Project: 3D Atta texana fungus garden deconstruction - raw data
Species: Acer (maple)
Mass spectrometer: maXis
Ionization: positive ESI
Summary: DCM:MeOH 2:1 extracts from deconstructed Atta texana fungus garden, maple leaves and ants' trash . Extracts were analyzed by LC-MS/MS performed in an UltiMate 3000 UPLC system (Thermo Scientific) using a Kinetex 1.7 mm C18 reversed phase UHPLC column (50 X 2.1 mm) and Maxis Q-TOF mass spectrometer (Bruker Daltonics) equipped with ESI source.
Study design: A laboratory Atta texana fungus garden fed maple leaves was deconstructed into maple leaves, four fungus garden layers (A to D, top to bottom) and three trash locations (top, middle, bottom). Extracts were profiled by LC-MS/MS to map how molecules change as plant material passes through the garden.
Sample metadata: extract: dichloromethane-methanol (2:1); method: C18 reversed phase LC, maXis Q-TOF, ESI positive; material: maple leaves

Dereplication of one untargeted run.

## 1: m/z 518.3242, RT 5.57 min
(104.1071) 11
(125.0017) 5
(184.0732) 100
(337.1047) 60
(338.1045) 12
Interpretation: Peaks explained: 184.0732 C5H15NO4P+, 104.1071 C5H14NO+. Level 3: LPC 18:3 | C26H48NO7P | [M+H]+. Double-bond position and branching are not determined.

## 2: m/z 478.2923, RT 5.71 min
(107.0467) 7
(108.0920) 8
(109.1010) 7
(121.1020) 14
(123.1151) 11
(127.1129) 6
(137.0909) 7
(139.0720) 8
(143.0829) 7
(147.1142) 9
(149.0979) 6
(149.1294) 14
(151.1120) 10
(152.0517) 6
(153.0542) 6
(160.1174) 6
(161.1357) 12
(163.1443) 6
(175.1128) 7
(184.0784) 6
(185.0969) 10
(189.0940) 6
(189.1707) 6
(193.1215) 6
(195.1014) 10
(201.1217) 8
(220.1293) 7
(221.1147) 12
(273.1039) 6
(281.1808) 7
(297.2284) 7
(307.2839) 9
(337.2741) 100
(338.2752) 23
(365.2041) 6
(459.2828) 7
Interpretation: Fragments: 337.2741 C21H37O3+, 151.1120 C10H15O+. Composition C23H45NO7P+; not identified further. Likely class: Glycerophospholipids. (p = 0.98)

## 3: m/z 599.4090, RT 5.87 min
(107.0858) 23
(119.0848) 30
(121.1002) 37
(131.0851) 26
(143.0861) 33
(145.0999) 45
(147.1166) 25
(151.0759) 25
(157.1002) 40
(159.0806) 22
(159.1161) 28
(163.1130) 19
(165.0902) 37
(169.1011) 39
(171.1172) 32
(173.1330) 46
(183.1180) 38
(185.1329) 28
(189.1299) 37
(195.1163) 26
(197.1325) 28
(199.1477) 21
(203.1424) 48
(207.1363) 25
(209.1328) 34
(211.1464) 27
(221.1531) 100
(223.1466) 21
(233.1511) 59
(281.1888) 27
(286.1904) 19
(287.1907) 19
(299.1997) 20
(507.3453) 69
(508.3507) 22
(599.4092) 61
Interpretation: Peaks explained: 507.3453 C33H47O4+, 221.1531 C14H21O2+, 203.1424 C14H19O+, 173.1330 C13H17+, 169.1011 C13H13+, 157.1002 C12H13+. Composition C40H55O4+; not identified further. Likely class: Prenol lipids. (p = 0.99)

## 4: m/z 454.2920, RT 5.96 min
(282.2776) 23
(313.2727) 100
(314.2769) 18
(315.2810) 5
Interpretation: Fragments: 313.2727 C19H37O3+, 282.2776 C18H36NO+. LPE 16:0, C21H44NO7P, [M+H]+; lysophosphatidylethanolamine by its class-specific fragments. The spectrum gives chain length, not branching or attachment site.

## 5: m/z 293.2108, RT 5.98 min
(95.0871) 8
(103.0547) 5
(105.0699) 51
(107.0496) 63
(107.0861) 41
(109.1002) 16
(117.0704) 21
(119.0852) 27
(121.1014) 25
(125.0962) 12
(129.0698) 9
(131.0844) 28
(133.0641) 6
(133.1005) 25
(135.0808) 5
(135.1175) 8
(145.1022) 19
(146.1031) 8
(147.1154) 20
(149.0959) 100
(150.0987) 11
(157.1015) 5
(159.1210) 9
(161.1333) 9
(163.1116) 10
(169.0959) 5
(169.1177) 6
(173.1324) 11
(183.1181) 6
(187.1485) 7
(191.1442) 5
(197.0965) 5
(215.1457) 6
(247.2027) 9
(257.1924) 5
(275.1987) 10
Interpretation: Composition C18H29O3+; not identified further. (p = 1.00)
